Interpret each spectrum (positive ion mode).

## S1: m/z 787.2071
m/z 71.050 (I=3)
m/z 85.029 (I=3)
m/z 145.028 (I=4)
m/z 177.054 (I=100) C10H9O3+
m/z 303.049 (I=19)
m/z 305.246 (I=3)
m/z 317.065 (I=16)
m/z 321.097 (I=9) C16H17O7+
m/z 339.106 (I=7)
-> Ion formula C37H39O19+; adduct and structure open. Class: Flavonoids. (p = 0.96). Elutes at 291 s.

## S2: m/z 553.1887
m/z 166.087 (I=3)
m/z 175.148 (I=3)
m/z 335.094 (I=7)
m/z 342.122 (I=2)
m/z 535.178 (I=100) C24H24FN10O2S+ (H2O lost)
m/z 553.188 (I=77) C24H26FN10O3S+ (precursor)
-> Formula C24H25FN10O3S ([M+H]+), rings plus double bonds: 17. No structure assigned. Elutes at 245 s.

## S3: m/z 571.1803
m/z 145.028 (I=6) C9H5O2+
m/z 177.054 (I=100) C10H9O3+
m/z 257.080 (I=3)
m/z 321.096 (I=6)
m/z 335.094 (I=18)
m/z 339.107 (I=3)
-> Likely formula C29H30O12 ([M+H]+, ion C29H31O12+). Class: Cinnamic acids and derivatives. (p = 0.98). Elutes at 287 s.

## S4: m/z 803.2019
m/z 85.029 (I=3)
m/z 145.028 (I=4)
m/z 175.039 (I=3)
m/z 177.054 (I=100) C10H9O3+
m/z 195.065 (I=2)
m/z 207.065 (I=61) C11H11O4+
m/z 303.049 (I=53)
m/z 321.095 (I=7)
m/z 339.107 (I=7) C16H19O8+
m/z 351.106 (I=4)
m/z 369.118 (I=5) C17H21O9+
-> Ion formula C37H39O20+; adduct and structure open. Class: Flavonoids. (p = 0.99). Elutes at 281 s.

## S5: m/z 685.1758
m/z 175.039 (I=13) C10H7O3+
m/z 207.065 (I=100) C11H11O4+
m/z 317.065 (I=41)
m/z 351.107 (I=7)
m/z 369.120 (I=3)
-> Ion formula C33H33O16+; adduct and structure open. Class: Flavonoids. (p = 1.00). Elutes at 296 s.

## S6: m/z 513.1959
m/z 73.029 (I=2)
m/z 85.029 (I=4) C4H5O2+
m/z 97.028 (I=2)
m/z 127.039 (I=2)
m/z 145.050 (I=3)
m/z 175.075 (I=30) C11H11O2+
m/z 187.075 (I=4) C12H11O2+
m/z 189.091 (I=7) C12H13O2+
m/z 199.075 (I=21) C13H11O2+
m/z 201.091 (I=100) C13H13O2+
m/z 205.086 (I=3)
m/z 213.091 (I=12) C14H13O2+
m/z 217.086 (I=29) C13H13O3+
m/z 219.102 (I=11) C13H15O3+
m/z 225.089 (I=3)
m/z 229.086 (I=3)
m/z 235.096 (I=6) C13H15O4+
m/z 241.085 (I=23) C15H13O3+
m/z 243.101 (I=10)
m/z 253.086 (I=9) C16H13O3+
m/z 255.100 (I=3)
m/z 259.096 (I=9) C15H15O4+
m/z 267.101 (I=6)
m/z 271.096 (I=19)
m/z 279.101 (I=4) C18H15O3+
m/z 285.112 (I=4) C17H17O4+
m/z 289.107 (I=23)
m/z 297.112 (I=9)
m/z 307.117 (I=17)
m/z 315.122 (I=22) C18H19O5+
m/z 333.133 (I=13)
m/z 381.152 (I=2)
-> Ion formula C24H33O12+; adduct and structure open. (p = 1.00). Elutes at 244 s.

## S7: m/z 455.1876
m/z 65.970 (I=4)
m/z 95.939 (I=6)
m/z 112.051 (I=100) C4H6N3O+
m/z 136.061 (I=24)
m/z 228.098 (I=7) C9H14N3O4+
m/z 293.079 (I=9)
m/z 346.379 (I=5)
m/z 402.701 (I=6)
-> Ion formula C18H27N6O8+; adduct and structure open. (p = 0.98). Elutes at 112 s.
Structure candidates for C9H13N3O4 [2M+H]+, most likely first: Deoxycytidine, N=c1ccn(C2CC(O)C(CO)O2)c(O)n1 (0.30); O=c1nccc(NC2CC(O)C(CO)O2)[nH]1 (0.04); none of these (0.66)

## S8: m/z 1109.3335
m/z 85.029 (I=4) C4H5O2+
m/z 129.054 (I=2)
m/z 145.028 (I=4) C9H5O2+
m/z 177.054 (I=100) C10H9O3+
m/z 317.065 (I=43)
m/z 321.096 (I=9)
m/z 339.107 (I=10)
m/z 655.164 (I=7)
-> Likely formula C50H60O28 ([M+H]+, ion C50H61O28+). Class: Flavonoids. (p = 0.92). Elutes at 267 s.

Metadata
Species: Tradescantia
Instrument: Orbitrap Fusion
Setting: botanical garden, adult live plants
Material: leaf
Data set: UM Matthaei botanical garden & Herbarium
Keywords: Plant peptides
Accession: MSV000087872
